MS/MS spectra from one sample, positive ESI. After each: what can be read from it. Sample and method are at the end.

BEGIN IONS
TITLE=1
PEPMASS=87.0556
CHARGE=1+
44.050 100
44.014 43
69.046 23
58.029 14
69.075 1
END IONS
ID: Ion C3H7N2O+, likely [M+H]+ of C3H6N2O; structure open. (p = 0.96). RT 28.5 min.
Candidates for C3H6N2O [M+H]+, with the chance of each: 1-methyl-1,3-diazetidin-2-one, CN1CNC1=O: 18%; 2-Imidazolidinone, O=C1NCCN1: 11%; other: 71%
Peak formulas, by exact mass: 44.014 = CH2NO+ loss of C2H5N; 44.050 = C2H6N+ loss of HNCO; 58.029 = C2H4NO+ loss of CH3N

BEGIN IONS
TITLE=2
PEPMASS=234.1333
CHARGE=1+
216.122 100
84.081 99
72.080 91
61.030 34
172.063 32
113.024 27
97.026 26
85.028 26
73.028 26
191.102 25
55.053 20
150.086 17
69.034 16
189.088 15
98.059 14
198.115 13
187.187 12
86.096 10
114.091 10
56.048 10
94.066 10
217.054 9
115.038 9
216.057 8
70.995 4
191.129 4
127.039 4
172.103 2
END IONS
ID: The ion is C10H20NO5+. (p = 0.99). RT 29.1 min.
Peak formulas, by exact mass: 55.053 = C4H7+ loss of C6H13NO5; 69.034 = C4H5O+ loss of C6H15NO4; 72.080 = C4H10N+ loss of C6H10O5; 73.028 = C3H5O2+ loss of C7H15NO3; 84.081 = C5H10N+ loss of C5H10O5; 85.028 = C4H5O2+ loss of C6H15NO3; 86.096 = C5H12N+ loss of C5H8O5; 113.024 = C5H5O3+ loss of C5H15NO2; 114.091 = C6H12NO+ loss of C4H8O4; 127.039 = C6H7O3+ loss of C4H13NO2; 216.122 = C10H18NO4+ loss of H2O

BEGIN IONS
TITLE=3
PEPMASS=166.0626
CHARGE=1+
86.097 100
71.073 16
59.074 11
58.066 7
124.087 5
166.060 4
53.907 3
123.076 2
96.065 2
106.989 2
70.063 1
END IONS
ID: The ion is C5H13NO3P+. This ion alone may not settle the call. (p = 0.92). RT 34.8 min.
Peak formulas, by exact mass: 58.066 = C3H8N+ loss of C2H5O3P; 86.097 = C5H12N+ loss of HPO3

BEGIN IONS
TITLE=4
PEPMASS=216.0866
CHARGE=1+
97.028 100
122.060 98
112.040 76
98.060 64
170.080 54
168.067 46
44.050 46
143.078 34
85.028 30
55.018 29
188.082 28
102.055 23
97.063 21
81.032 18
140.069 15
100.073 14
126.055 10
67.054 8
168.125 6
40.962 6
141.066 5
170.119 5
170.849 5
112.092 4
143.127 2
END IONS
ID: The ion is C9H14NO5+. (p = 0.97). RT 36.6 min.
Peak formulas, by exact mass: 44.050 = C2H6N+ loss of C7H8O5; 55.018 = C3H3O+ loss of C6H11NO4; 67.054 = C5H7+ loss of C4H7NO5; 81.032 = C5H5O+ loss of C4H9NO4; 85.028 = C4H5O2+ loss of C5H9NO3; 97.028 = C5H5O2+ loss of C4H9NO3; 98.060 = C5H8NO+ loss of C4H6O4; 102.055 = C4H8NO2+ loss of C5H6O3; 112.040 = C5H6NO2+ loss of C4H8O3; 122.060 = C7H8NO+ loss of C2H6O4; 126.055 = C6H8NO2+ loss of C3H6O3; 170.080 = C8H12NO3+ loss of CH2O2

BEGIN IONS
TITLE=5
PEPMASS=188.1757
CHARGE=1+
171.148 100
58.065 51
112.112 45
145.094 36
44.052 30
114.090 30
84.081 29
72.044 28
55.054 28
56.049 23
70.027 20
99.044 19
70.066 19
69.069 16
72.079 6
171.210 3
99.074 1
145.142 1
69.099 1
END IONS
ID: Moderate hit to N8-Acetylspermidine, CC(O)=NCCCCNCCCN; C9H21N3O as [M+H]+. The formula is firmer than the structure. Class: Organic acids and derivatives / Carboximidic acids and derivatives. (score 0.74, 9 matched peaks). RT 37.4 min.
Peak formulas, by exact mass: 55.054 = C4H7+ loss of C5H15N3O; 58.065 = C3H8N+ loss of C6H14N2O; 70.066 = C4H8N+ loss of C5H14N2O; 72.044 = C3H6NO+ loss of C6H16N2; 84.081 = C5H10N+ loss of C4H12N2O; 112.112 = C7H14N+ loss of C2H8N2O; 171.148 = C9H19N2O+ loss of NH3

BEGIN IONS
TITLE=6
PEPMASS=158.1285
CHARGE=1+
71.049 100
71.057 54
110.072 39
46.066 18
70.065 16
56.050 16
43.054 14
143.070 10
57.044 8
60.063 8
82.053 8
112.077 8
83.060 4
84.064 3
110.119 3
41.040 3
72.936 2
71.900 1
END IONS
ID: The ion is C7H16N3O+. (p = 0.94). RT 38.6 min.
Peak formulas, by exact mass: 43.054 = C3H7+ loss of C4H9N3O; 46.066 = C2H8N+ loss of C5H8N2O; 56.050 = C3H6N+ loss of C4H10N2O; 57.044 = C2H5N2+ loss of C5H11NO; 70.065 = C4H8N+ loss of C3H8N2O; 71.049 = C4H7O+ loss of C3H9N3; 83.060 = C4H7N2+ loss of C3H9NO; 110.072 = C5H8N3+ loss of C2H8O

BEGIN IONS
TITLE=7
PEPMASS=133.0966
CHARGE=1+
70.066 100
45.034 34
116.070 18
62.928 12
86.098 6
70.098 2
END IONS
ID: Ion C5H13N2O2+, likely [M+H]+ of C5H12N2O2; structure open. Likely class: Carboxylic acids and derivatives. (p = 0.85). RT 38.7 min.
Candidates for C5H12N2O2 [M+H]+, with the chance of each: Ornithine, NCCCC(N)C(=O)O: 21%; 2-(1-aminoethylamino)propanoic acid, CC(N)NC(C)C(=O)O: 12%; 2-(2-aminoethylamino)propanoic acid, CC(NCCN)C(=O)O: 3%; other: 64%
Peak formulas, by exact mass: 45.034 = C2H5O+ loss of C3H8N2O; 70.066 = C4H8N+ loss of CH5NO2; 116.070 = C5H10NO2+ loss of NH3

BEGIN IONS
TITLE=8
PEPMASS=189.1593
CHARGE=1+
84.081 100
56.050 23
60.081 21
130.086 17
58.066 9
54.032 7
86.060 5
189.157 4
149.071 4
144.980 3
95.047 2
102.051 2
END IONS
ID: The ion is C9H21N2O2+. Likely class: Carboxylic acids and derivatives. (p = 1.00). RT 42.2 min.
Peak formulas, by exact mass: 56.050 = C3H6N+ loss of C6H15NO2; 58.066 = C3H8N+ loss of C6H13NO2; 60.081 = C3H10N+ loss of C6H11NO2; 84.081 = C5H10N+ loss of C4H11NO2; 86.060 = C4H8NO+ loss of C5H13NO; 130.086 = C6H12NO2+ loss of C3H9N

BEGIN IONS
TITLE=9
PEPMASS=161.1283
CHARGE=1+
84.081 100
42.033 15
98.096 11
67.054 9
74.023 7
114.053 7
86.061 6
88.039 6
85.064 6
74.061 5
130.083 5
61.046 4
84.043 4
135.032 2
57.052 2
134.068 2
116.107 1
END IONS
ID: Tentative: N-Methyllysine (C7H16N2O2, [M+H]+), CNCCCCC(N)C(=O)O, or a close isomer. Class: Organic acids and derivatives > Carboxylic acids and derivatives. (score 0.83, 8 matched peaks). RT 42.4 min.
Peak formulas, by exact mass: 42.033 = C2H4N+ loss of C5H13NO2; 67.054 = C5H7+ loss of C2H10N2O2; 74.023 = C2H4NO2+ loss of C5H13N; 84.081 = C5H10N+ loss of C2H7NO2; 85.064 = C5H9O+ loss of C2H8N2O; 98.096 = C6H12N+ loss of CH5NO2; 116.107 = C6H14NO+ loss of CH3NO

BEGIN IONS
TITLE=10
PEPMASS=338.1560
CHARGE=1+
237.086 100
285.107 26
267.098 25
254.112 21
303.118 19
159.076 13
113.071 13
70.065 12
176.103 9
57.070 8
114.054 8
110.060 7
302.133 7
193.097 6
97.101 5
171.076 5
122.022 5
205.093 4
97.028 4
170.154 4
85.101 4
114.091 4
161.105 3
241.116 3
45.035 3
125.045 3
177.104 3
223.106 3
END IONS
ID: Ion C12H24N3O8+, likely [M+H]+ of C12H23N3O8; structure open. (p = 0.96). RT 43.3 min.
Candidates for C12H23N3O8 [M+H]+, with the chance of each: NC(=O)NCCCC(NCC(=O)C(O)C(O)C(O)CO)C(=O)O (in silico): 12%; NC(=O)NCCCC(NCC1(O)OC(CO)C(O)C1O)C(=O)O (in silico): 3%; other: 85%
Peak formulas, by exact mass: 57.070 = C4H9+; 70.065 = C4H8N+; 97.028 = C5H5O2+; 97.101 = C7H13+; 110.060 = C6H8NO+; 113.071 = C5H9N2O+; 114.054 = C5H8NO2+; 159.076 = C6H11N2O3+ loss of C6H13NO5; 171.076 = C7H11N2O3+ loss of C5H13NO5; 176.103 = C6H14N3O3+ loss of C6H10O5; 193.097 = C10H13N2O2+ loss of C2H11NO6; 237.086 = C11H13N2O4+ loss of CH11NO4; 254.112 = C11H16N3O4+ loss of CH8O4; 267.098 = C12H15N2O5+ loss of H9NO3; 285.107 = C12H17N2O6+ loss of 2 H2O + NH3; 302.133 = C12H20N3O6+ loss of 2 H2O; 303.118 = C12H19N2O7+ loss of H2O + NH3

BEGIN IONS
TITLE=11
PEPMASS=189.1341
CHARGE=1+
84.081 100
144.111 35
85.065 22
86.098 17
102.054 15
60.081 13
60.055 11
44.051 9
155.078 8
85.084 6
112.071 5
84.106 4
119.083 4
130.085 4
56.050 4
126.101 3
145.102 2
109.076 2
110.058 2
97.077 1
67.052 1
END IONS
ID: The ion is C7H17N4O2+. Likely class: Carboxylic acids and derivatives. (p = 1.00). RT 43.3 min.
Peak formulas, by exact mass: 60.081 = C3H10N+ loss of C4H7N3O2; 84.081 = C5H10N+ loss of C2H7N3O2; 85.065 = C5H9O+ loss of C2H8N4O; 102.054 = C4H8NO2+ loss of C3H9N3

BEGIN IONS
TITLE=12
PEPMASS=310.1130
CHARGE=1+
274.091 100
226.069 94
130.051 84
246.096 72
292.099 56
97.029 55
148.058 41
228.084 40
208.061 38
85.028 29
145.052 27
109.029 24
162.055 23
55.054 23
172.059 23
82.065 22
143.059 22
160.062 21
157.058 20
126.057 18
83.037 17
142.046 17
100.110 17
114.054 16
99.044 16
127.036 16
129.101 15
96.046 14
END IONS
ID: The ion is C11H20NO9+. (p = 0.99). RT 43.6 min.
Peak formulas, by exact mass: 55.054 = C4H7+; 82.065 = C5H8N+; 85.028 = C4H5O2+; 97.029 = C5H5O2+; 99.044 = C5H7O2+; 109.029 = C6H5O2+; 114.054 = C5H8NO2+ loss of C6H12O7; 145.052 = C9H7NO+•; 162.055 = C9H8NO2+ loss of C2H12O7; 208.061 = C10H10NO4+ loss of CH10O5; 274.091 = C11H16NO7+ loss of 2 H2O

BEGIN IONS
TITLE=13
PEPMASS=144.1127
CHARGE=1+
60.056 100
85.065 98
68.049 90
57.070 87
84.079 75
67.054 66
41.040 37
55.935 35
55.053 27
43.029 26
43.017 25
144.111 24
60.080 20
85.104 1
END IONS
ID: Ion C6H14N3O+, likely [M+H]+ of C6H13N3O; structure open. (p = 0.94). RT 43.8 min.
Peak formulas, by exact mass: 43.017 = C2H3O+ loss of C4H11N3; 55.053 = C4H7+ loss of C2H7N3O; 57.070 = C4H9+ loss of C2H5N3O; 60.080 = C3H10N+ loss of C3H4N2O; 67.054 = C5H7+ loss of CH7N3O; 68.049 = C4H6N+ loss of C2H8N2O; 85.065 = C5H9O+ loss of CH5N3

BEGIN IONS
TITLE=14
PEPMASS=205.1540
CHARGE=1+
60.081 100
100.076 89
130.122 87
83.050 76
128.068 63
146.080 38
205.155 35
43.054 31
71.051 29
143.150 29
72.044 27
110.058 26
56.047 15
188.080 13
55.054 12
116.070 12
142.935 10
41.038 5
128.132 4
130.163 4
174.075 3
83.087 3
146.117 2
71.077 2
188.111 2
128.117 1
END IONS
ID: The ion is C9H21N2O3+. Likely class: Carboxylic acids and derivatives. (p = 1.00). RT 44.4 min.
Candidates for C9H21N2O3 [M]+, with the chance of each: 3-Hydroxy-N6,N6,N6-trimethyl-lysine, C[N+](C)(C)CCCC(O)C(N)C(=O)O: 30%; other: 70%
Peak formulas, by exact mass: 41.038 = C3H5+ loss of C6H16N2O3; 43.054 = C3H7+ loss of C6H14N2O3; 55.054 = C4H7+ loss of C5H14N2O3; 60.081 = C3H10N+ loss of C6H11NO3; 72.044 = C3H6NO+ loss of C6H15NO2; 83.050 = C5H7O+ loss of C4H14N2O2; 100.076 = C5H10NO+ loss of C4H11NO2; 116.070 = C5H10NO2+ loss of C4H11NO; 130.122 = C7H16NO+ loss of C2H5NO2; 146.080 = C6H12NO3+ loss of C3H9N; 205.155 = C9H21N2O3+ precursor

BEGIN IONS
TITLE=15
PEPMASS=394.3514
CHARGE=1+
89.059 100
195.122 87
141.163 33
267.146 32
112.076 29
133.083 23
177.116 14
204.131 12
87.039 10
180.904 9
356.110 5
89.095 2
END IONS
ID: The ion is C21H48NO5+. Likely class: Organooxygen compounds. (p = 0.98). RT 44.8 min.
Peak formulas, by exact mass: 141.163 = C10H21+; 195.122 = C8H19O5+ loss of C13H29N

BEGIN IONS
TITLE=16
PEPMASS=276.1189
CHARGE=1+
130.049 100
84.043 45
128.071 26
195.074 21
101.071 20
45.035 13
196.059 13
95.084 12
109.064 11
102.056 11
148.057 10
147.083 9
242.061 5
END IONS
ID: The ion is C10H18N3O6+. Likely class: Carboxylic acids and derivatives. (p = 1.00). RT 53.3 min.
Peak formulas, by exact mass: 84.043 = C4H6NO+ loss of C6H12N2O5; 101.071 = C4H9N2O+ loss of C6H9NO5; 102.056 = C4H8NO2+ loss of C6H10N2O4; 109.064 = C7H9O+ loss of C3H9N3O5; 128.071 = C6H10NO2+ loss of C4H8N2O4; 130.049 = C5H8NO3+ loss of C5H10N2O3

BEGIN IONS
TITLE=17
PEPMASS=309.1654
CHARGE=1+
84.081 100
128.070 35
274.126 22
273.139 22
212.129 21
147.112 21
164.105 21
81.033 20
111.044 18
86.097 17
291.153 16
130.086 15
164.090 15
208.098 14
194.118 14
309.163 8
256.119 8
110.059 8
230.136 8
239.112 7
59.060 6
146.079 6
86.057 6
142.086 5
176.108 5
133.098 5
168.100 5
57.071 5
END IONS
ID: Ion C12H25N2O7+, likely [M+H]+ of C12H24N2O7; structure open. (p = 0.96). RT 56.5 min.
Candidates for C12H24N2O7 [M+H]+, with the chance of each: fructosyl-lysine, NC(CCCCNCC(=O)C(O)C(O)C(O)CO)C(=O)O: 27%; NCCCCC(NCC1(O)OC(CO)C(O)C1O)C(=O)O: 6%; NC(CCCCNC1(CO)OC(CO)C(O)C1O)C(=O)O: 4%; NC(CCCCNCC1(O)OCC(O)C(O)C1O)C(=O)O: 4%; NCCCCC(NCC(=O)C(O)C(O)C(O)CO)C(=O)O: 3%; other: 56%
Peak formulas, by exact mass: 57.071 = C4H9+; 59.060 = C2H7N2+; 81.033 = C5H5O+; 84.081 = C5H10N+; 86.097 = C5H12N+; 110.059 = C6H8NO+ loss of C6H17NO6; 111.044 = C6H7O2+ loss of C6H18N2O5; 128.070 = C6H10NO2+ loss of C6H15NO5; 130.086 = C6H12NO2+ loss of C6H13NO5; 133.098 = C5H13N2O2+ loss of C7H12O5; 142.086 = C7H12NO2+ loss of C5H13NO5; 147.112 = C6H15N2O2+ loss of C6H10O5; 194.118 = C11H16NO2+ loss of CH9NO5; 212.129 = C11H18NO3+ loss of CH7NO4; 239.112 = C9H19O7+ loss of C3H6N2; 291.153 = C12H23N2O6+ loss of H2O; 309.163 = C12H25N2O7+ precursor

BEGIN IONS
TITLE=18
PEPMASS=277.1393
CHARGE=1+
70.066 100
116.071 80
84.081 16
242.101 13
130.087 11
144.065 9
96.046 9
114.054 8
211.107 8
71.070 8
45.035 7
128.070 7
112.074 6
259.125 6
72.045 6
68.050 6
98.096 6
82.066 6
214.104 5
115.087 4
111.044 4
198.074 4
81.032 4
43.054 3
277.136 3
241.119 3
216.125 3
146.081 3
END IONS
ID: The ion is C11H21N2O6+. Likely class: Carboxylic acids and derivatives. (p = 1.00). RT 60.3 min.
Candidates for C11H22N2O7 [M+H-H2O]+, with the chance of each: NC(CCCNCC(=O)C(O)C(O)C(O)CO)C(=O)O (in silico): 13%; NC(CCCNCC1(O)OCC(O)C(O)C1O)C(=O)O: 9%; NC(CCCNCC1(O)OC(CO)C(O)C1O)C(=O)O (in silico): 4%; NCCCC(NCC(=O)C(O)C(O)C(O)CO)C(=O)O: 4%; other: 70%
Peak formulas, by exact mass: 68.050 = C4H6N+; 70.066 = C4H8N+; 72.045 = C3H6NO+; 82.066 = C5H8N+ loss of C6H13NO6; 84.081 = C5H10N+ loss of C6H11NO6; 98.096 = C6H12N+ loss of C5H9NO6; 111.044 = C6H7O2+ loss of C5H14N2O4; 115.087 = C5H11N2O+ loss of C6H10O5; 116.071 = C5H10NO2+ loss of C6H11NO4; 128.070 = C6H10NO2+ loss of C5H11NO4; 130.087 = C6H12NO2+ loss of C5H9NO4; 144.065 = C6H10NO3+ loss of C5H11NO3; 211.107 = C10H15N2O3+ loss of CH6O3; 277.136 = C11H21N2O6+ precursor

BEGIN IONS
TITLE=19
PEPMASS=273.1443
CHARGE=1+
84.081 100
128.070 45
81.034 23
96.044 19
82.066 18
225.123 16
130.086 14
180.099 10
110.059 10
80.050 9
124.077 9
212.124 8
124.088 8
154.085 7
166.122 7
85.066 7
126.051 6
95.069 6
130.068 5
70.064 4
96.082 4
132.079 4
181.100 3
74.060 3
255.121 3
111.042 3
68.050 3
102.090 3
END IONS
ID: The ion is C12H21N2O5+. Likely class: Carboxylic acids and derivatives. (p = 0.99). RT 60.3 min.
Peak formulas, by exact mass: 80.050 = C5H6N+ loss of C7H15NO5; 81.034 = C5H5O+ loss of C7H16N2O4; 82.066 = C5H8N+ loss of C7H13NO5; 84.081 = C5H10N+ loss of C7H11NO5; 96.044 = C5H6NO+ loss of C7H15NO4; 128.070 = C6H10NO2+ loss of C6H11NO3; 130.086 = C6H12NO2+ loss of C6H9NO3; 166.122 = C10H16NO+ loss of C2H5NO4; 225.123 = C11H17N2O3+ loss of CH4O2

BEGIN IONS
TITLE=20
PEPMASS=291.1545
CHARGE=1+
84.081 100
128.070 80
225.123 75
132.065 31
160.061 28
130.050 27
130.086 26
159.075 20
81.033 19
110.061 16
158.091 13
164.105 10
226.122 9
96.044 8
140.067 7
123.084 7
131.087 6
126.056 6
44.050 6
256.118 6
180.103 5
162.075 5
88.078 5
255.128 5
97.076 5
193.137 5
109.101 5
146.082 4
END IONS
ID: The ion is C12H23N2O6+. (p = 0.97). RT 60.3 min.
Peak formulas, by exact mass: 81.033 = C5H5O+; 84.081 = C5H10N+; 96.044 = C5H6NO+ loss of C7H17NO5; 97.076 = C5H9N2+ loss of C7H14O6; 109.101 = C8H13+ loss of C4H10N2O6; 110.061 = C6H8NO+ loss of C6H15NO5; 128.070 = C6H10NO2+ loss of C6H13NO4; 130.050 = C5H8NO3+ loss of C7H15NO3; 130.086 = C6H12NO2+ loss of C6H11NO4; 132.065 = C5H10NO3+ loss of C7H13NO3; 160.061 = C6H10NO4+ loss of C6H13NO2; 162.075 = C6H12NO4+ loss of C6H11NO2; 225.123 = C11H17N2O3+ loss of CH6O3; 256.118 = C12H18NO5+ loss of H2O + NH3

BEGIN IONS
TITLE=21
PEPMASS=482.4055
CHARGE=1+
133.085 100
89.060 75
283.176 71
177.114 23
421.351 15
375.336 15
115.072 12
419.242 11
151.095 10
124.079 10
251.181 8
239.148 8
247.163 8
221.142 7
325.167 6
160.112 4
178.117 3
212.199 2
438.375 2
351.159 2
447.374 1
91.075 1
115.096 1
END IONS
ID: The ion is C25H56NO7+. Likely class: Organooxygen compounds. (p = 1.00). RT 116.7 min.
Peak formulas, by exact mass: 160.112 = C11H14N+; 239.148 = C10H23O6+; 283.176 = C12H27O7+ loss of C13H29N; 421.351 = C23H49O6+ loss of C2H7NO

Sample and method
Sample origin: Homo sapiens
Acquired on: 6545 Q-TOF LC/MS
Dose: 12 uL injection
Study: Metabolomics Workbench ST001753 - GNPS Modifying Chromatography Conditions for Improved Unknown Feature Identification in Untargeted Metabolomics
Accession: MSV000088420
